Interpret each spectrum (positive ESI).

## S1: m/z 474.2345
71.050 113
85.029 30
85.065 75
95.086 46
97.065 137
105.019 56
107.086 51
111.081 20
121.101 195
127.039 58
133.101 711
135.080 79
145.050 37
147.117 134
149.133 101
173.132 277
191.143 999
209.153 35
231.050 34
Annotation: Ion C22H36NO10+, likely [M+NH4]+ of C22H32O10; structure open. (p = 0.99). Retention time: 342 s.
Peaks:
191.143 C13H19O+
173.132 C13H17+
149.133 C11H17+
147.117 C11H15+
135.080 C9H11O+
133.101 C10H13+
121.101 C9H13+
107.086 C8H11+
105.019 C3H5O4+
97.065 C6H9O+
95.086 C7H11+
85.065 C5H9O+
71.050 C4H7O+

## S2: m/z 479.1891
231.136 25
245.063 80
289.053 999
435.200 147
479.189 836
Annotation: Ion C22H32NaO10+, likely [M+Na]+ of C22H32O10; structure open. (p = 0.99). Retention time: 343 s.
Structure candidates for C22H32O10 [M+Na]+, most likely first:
CC1=CC(=O)CC(C)(C)C1C=CC(C)OC1OC(COC(=O)CC(=O)O)C(O)C(O)C1O (in silico) (16%)
CC(=O)C=CC1C(C)=CC(OC2OC(COC(=O)CC(=O)O)C(O)C(O)C2O)CC1(C)C (in silico) (3%)
none of these (81%)
Peaks:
479.189 C22H32NaO10+ (precursor)
435.200 C21H32NaO8+ loss of CO2
289.053 C9H14NaO9+
245.063 C8H14NaO7+

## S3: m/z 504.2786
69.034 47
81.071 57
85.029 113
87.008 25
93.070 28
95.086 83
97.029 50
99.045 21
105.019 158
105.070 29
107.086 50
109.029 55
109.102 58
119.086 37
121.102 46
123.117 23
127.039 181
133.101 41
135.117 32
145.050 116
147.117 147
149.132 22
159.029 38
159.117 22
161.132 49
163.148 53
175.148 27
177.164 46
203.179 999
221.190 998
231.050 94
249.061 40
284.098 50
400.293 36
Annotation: Ion C24H42NO10+, likely [M+NH4]+ of C24H38O10; structure open. Class: Prenol lipids. (p = 0.97). Retention time: 343 s.
Peaks:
284.098 C9H18NO9+
231.050 C9H11O7+
221.190 C15H25O+
203.179 C15H23+
177.164 C13H21+
163.148 C12H19+
161.132 C12H17+
147.117 C11H15+
145.050 C6H9O4+
133.101 C10H13+
121.102 C9H13+
109.102 C8H13+
109.029 C6H5O2+
107.086 C8H11+
105.019 C3H5O4+
97.029 C5H5O2+
95.086 C7H11+
85.029 C4H5O2+
81.071 C6H9+
69.034 C4H5O+

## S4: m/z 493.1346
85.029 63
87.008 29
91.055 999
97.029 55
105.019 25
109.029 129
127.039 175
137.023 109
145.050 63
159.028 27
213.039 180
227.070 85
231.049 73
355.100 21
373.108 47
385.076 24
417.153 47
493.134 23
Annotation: Composition C23H25O12+; not identified further. (p = 0.99). Retention time: 353 s.
Peaks:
493.134 C23H25O12+ (precursor)
231.049 C9H11O7+
227.070 C14H11O3+
213.039 C9H9O6+
145.050 C6H9O4+
137.023 C7H5O3+
109.029 C6H5O2+
97.029 C5H5O2+
91.055 C7H7+
85.029 C4H5O2+

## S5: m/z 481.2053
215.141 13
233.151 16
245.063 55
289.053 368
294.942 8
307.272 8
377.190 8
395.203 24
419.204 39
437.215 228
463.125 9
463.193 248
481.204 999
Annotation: Ion C22H34NaO10+, likely [M+Na]+ of C22H34O10; structure open. (p = 0.99). Retention time: 354 s.
Structure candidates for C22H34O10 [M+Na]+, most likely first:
CC1=CC(O)CC(C)(C)C1C=CC(C)OC1OC(COC(=O)CC(=O)O)C(O)C(O)C1O (in silico) (10%)
CC1=C(C=CC(C)O)C(C)(C)CC(OC2OC(COC(=O)CC(=O)O)C(O)C(O)C2O)C1 (in silico) (4%)
none of these (86%)
Peaks:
481.204 C22H34NaO10+ (precursor)
463.193 C22H32NaO9+ loss of H2O
437.215 C21H34NaO8+ loss of CO2
419.204 C21H32NaO7+ loss of CH2O3
395.203 C19H32NaO7+ loss of C3H2O3
289.053 C9H14NaO9+
245.063 C8H14NaO7+
233.151 C13H22NaO2+

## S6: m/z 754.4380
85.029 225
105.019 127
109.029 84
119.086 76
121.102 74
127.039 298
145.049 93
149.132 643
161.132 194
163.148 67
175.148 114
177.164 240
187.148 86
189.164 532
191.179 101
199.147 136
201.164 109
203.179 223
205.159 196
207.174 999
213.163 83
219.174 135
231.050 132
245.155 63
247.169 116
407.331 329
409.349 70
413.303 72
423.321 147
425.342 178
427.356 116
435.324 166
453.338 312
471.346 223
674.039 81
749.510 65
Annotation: Ion C39H64NO13+, likely [M+NH4]+ of C39H60O13; structure open. Class: Prenol lipids. (p = 0.99). Retention time: 355 s.
Peaks:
471.346 C30H47O4+
453.338 C30H45O3+
435.324 C30H43O2+
427.356 C29H47O2+
425.342 C29H45O2+
407.331 C29H43O+
247.169 C16H23O2+
245.155 C16H21O2+
231.050 C9H11O7+
219.174 C15H23O+
213.163 C16H21+
207.174 C14H23O+
205.159 C14H21O+
203.179 C15H23+
201.164 C15H21+
199.147 C15H19+
191.179 C14H23+
189.164 C14H21+
187.148 C14H19+
177.164 C13H21+
175.148 C13H19+
163.148 C12H19+
161.132 C12H17+
149.132 C11H17+
145.049 C6H9O4+
121.102 C9H13+
119.086 C9H11+
109.029 C6H5O2+
105.019 C3H5O4+
85.029 C4H5O2+

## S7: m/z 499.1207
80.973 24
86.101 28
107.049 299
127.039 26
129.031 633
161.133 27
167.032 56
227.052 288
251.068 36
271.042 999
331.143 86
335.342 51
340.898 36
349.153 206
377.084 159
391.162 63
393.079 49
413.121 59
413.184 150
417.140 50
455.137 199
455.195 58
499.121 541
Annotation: Ion C23H24NaO11+, likely [M+Na]+ of C23H24O11; structure open. Class: Organooxygen compounds. (p = 0.96). Retention time: 362 s.
Structure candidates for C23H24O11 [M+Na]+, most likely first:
O=C(O)CC(=O)OCC1OC(Oc2ccccc2COC(=O)c2ccccc2)C(O)C(O)C1O (in silico) (20%)
none of these (80%)
Peaks:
499.121 C23H24NaO11+ (precursor)
413.121 C20H22NaO8+ loss of C3H2O3
393.079 C16H18NaO10+
377.084 C16H18NaO9+
271.042 C9H12NaO8+
227.052 C8H12NaO6+
167.032 C6H8NaO4+
129.031 C7H6NaO+
107.049 C7H7O+

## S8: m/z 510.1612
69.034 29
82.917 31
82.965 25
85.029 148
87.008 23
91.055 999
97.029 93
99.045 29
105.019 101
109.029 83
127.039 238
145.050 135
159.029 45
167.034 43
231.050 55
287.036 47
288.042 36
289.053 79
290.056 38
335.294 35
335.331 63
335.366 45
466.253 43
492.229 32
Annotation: Ion C23H28NO12+, likely [M+NH4]+ of C23H24O12; structure open. (p = 0.98). Retention time: 366 s.
Peaks:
231.050 C9H11O7+
167.034 C8H7O4+
159.029 C6H7O5+
145.050 C6H9O4+
109.029 C6H5O2+
105.019 C3H5O4+
97.029 C5H5O2+
91.055 C7H7+
85.029 C4H5O2+

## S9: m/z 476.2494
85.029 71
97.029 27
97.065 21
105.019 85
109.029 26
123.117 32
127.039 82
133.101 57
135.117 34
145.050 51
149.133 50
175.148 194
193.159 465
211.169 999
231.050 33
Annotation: Ion C22H38NO10+, likely [M+NH4]+ of C22H34O10; structure open. (p = 0.98). Retention time: 371 s.
Structure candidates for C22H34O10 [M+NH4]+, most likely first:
CC1=CC(=O)CC(C)(C)C1CCC(C)OC1OC(COC(=O)CC(=O)O)C(O)C(O)C1O (40%)
none of these (60%)
Peaks:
211.169 C13H23O2+
193.159 C13H21O+
175.148 C13H19+
149.133 C11H17+
145.050 C6H9O4+
133.101 C10H13+
105.019 C3H5O4+
85.029 C4H5O2+

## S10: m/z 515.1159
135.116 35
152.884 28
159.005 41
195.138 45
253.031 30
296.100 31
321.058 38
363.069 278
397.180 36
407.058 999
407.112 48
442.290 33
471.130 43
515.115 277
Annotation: Ion C23H24NaO12+, likely [M+Na]+ of C23H24O12; structure open. (p = 0.93). Retention time: 376 s.
Peaks:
515.115 C23H24NaO12+ (precursor)
407.112 C21H20NaO7+
407.058 C16H16NaO11+
363.069 C15H16NaO9+
195.138 C12H19O2+
159.005 C7H4NaO3+

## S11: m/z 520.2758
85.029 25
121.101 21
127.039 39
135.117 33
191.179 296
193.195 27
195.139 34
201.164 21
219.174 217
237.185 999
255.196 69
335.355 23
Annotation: Ion C24H42NO11+, likely [M+NH4]+ of C24H38O11; structure open. (p = 0.99). Retention time: 382 s.
Peaks:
255.196 C15H27O3+
237.185 C15H25O2+
219.174 C15H23O+
191.179 C14H23+

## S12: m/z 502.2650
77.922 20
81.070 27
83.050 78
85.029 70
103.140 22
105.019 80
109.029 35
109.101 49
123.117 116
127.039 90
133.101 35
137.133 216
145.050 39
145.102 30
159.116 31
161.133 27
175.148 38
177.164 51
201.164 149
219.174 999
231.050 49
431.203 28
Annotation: Ion C24H40NO10+, likely [M+NH4]+ of C24H36O10; structure open. (p = 0.98). Retention time: 382 s.
Peaks:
231.050 C9H11O7+
219.174 C15H23O+
201.164 C15H21+
177.164 C13H21+
137.133 C10H17+
123.117 C9H15+
109.101 C8H13+
105.019 C3H5O4+
85.029 C4H5O2+
83.050 C5H7O+

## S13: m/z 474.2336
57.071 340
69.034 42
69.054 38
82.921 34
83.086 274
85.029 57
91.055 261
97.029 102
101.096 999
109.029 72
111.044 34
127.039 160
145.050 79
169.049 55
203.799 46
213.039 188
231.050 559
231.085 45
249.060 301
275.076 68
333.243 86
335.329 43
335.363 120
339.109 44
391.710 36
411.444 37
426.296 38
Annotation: Ion C22H36NO10+, likely [M+NH4]+ of C22H32O10; structure open. (p = 0.96). Retention time: 385 s.
Peaks:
333.243 C21H33O3+
275.076 C11H15O8+
249.060 C9H13O8+
231.085 C10H15O6+
231.050 C9H11O7+
213.039 C9H9O6+
169.049 C8H9O4+
145.050 C6H9O4+
109.029 C6H5O2+
101.096 C6H13O+
97.029 C5H5O2+
91.055 C7H7+
85.029 C4H5O2+
83.086 C6H11+
69.034 C4H5O+
57.071 C4H9+

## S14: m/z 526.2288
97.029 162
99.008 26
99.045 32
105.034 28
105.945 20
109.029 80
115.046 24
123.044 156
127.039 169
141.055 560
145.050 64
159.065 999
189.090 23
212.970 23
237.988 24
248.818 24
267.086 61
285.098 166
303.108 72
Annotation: Ion C25H36NO11+, likely [M+NH4]+ of C25H32O11; structure open. (p = 0.95). Retention time: 400 s.
Peaks:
303.108 C13H19O8+
285.098 C13H17O7+
267.086 C13H15O6+
159.065 C7H11O4+
145.050 C6H9O4+
141.055 C7H9O3+
123.044 C7H7O2+
109.029 C6H5O2+
97.029 C5H5O2+

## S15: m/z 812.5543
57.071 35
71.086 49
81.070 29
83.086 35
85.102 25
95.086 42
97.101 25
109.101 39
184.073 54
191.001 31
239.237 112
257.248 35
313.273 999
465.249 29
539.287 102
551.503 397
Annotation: SQDG 16:0_16:0, C41H78O12S, [M+NH4]+; sulfoquinovosyldiacylglycerol by its class-specific fragments. The spectrum gives chain length, not branching or attachment site. Retention time: 434 s.
Peaks:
551.503 C35H67O4+
539.287 C25H47O10S+
313.273 C19H37O3+
239.237 C16H31O+
95.086 C7H11+
71.086 C5H11+

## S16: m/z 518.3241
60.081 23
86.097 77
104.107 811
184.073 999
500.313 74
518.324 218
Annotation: LPC 18:3, C26H48NO7P, [M+H]+; lysophosphatidylcholine by its class-specific fragments. The chain is known only by its carbons and double bonds. Retention time: 455 s.
Peaks:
518.324 C26H49NO7P+ (precursor)
500.313 C26H47NO6P+ loss of H2O
184.073 C5H15NO4P+
104.107 C5H14NO+
86.097 C5H12N+

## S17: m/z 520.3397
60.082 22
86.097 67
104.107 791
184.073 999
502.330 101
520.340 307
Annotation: Fragments are those of a lysophosphatidylcholine. Mass fits LPC 18:2, C26H50NO7P, as [M+H]+. Double-bond position and branching are not determined. Retention time: 475 s.
Peaks:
520.340 C26H51NO7P+ (precursor)
502.330 C26H49NO6P+ loss of H2O
184.073 C5H15NO4P+
104.107 C5H14NO+
86.097 C5H12N+

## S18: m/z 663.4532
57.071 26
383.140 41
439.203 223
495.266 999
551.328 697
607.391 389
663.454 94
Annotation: [M+H]+, C42H63O4P, CC(C)(C)c1ccc(OP(=O)(Oc2ccc(C(C)(C)C)cc2C(C)(C)C)Oc2ccc(C(C)(C)C)cc2C(C)(C)C)c(C(C)(C)C)c1, Tris(2,4-di-tert-butylphenyl)phosphate [level 2]. Compound class: Organic acids and derivatives / Organic phosphoric acids and derivatives. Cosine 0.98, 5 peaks. Retention time: 480 s.
Peaks:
663.454 C42H64O4P+ (precursor)
607.391 C38H56O4P+ loss of C4H8
551.328 C34H48O4P+
495.266 C30H40O4P+
439.203 C26H32O4P+
383.140 C22H24O4P+

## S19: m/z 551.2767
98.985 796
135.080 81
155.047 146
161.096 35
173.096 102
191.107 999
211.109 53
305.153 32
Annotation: Ion C29H44O8P+, likely [M+H]+ of C29H43O8P; structure open. (p = 0.91). Retention time: 485 s.
Structure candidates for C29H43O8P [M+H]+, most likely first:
CCCCOP(=O)(OCCCC)OCC(O)COc1ccc(C(C)(C)c2ccc(OCC3CO3)cc2)cc1 (in silico) (20%)
none of these (80%)
Peaks:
211.109 C8H20O4P+
191.107 C12H15O2+
173.096 C12H13O+
155.047 C4H12O4P+
135.080 C9H11O+
98.985 H4O4P+

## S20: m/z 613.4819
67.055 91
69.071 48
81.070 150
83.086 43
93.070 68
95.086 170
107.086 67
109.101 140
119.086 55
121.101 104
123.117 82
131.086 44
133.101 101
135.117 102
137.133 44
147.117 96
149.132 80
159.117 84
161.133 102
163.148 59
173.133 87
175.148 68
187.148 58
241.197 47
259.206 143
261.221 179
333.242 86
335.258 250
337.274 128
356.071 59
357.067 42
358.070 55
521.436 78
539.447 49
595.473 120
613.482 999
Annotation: Composition C39H65O5+; not identified further. Class: Glycerolipids. (p = 1.00). Retention time: 506 s.
Peaks:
613.482 C39H65O5+ (precursor)
595.473 C39H63O4+ loss of H2O
539.447 C36H59O3+ loss of C3H6O2
521.436 C36H57O2+ loss of C3H8O3
337.274 C21H37O3+
335.258 C21H35O3+
333.242 C21H33O3+
261.221 C18H29O+
259.206 C18H27O+
187.148 C14H19+
175.148 C13H19+
173.133 C13H17+
163.148 C12H19+
161.133 C12H17+
159.117 C12H15+
149.132 C11H17+
147.117 C11H15+
137.133 C10H17+
135.117 C10H15+
133.101 C10H13+
131.086 C10H11+
123.117 C9H15+
121.101 C9H13+
119.086 C9H11+
109.101 C8H13+
107.086 C8H11+
95.086 C7H11+
93.070 C7H9+
83.086 C6H11+
81.070 C6H9+
69.071 C5H9+
67.055 C5H7+

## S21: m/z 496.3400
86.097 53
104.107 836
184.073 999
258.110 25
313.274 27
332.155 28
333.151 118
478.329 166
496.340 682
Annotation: [M+H]+ of LPC 16:0, C24H50NO7P (rule-based lipid annotation). The spectrum gives chain length, not branching or attachment site. Retention time: 508 s.
Peaks:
496.340 C24H51NO7P+ (precursor)
478.329 C24H49NO6P+ loss of H2O
184.073 C5H15NO4P+
104.107 C5H14NO+
86.097 C5H12N+

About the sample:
Source: Origanum
Mass spectrometer: Orbitrap Fusion
Material: leaf
Setting: botanical garden, adult live plants
Title: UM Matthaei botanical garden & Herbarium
Tags: Plant peptides
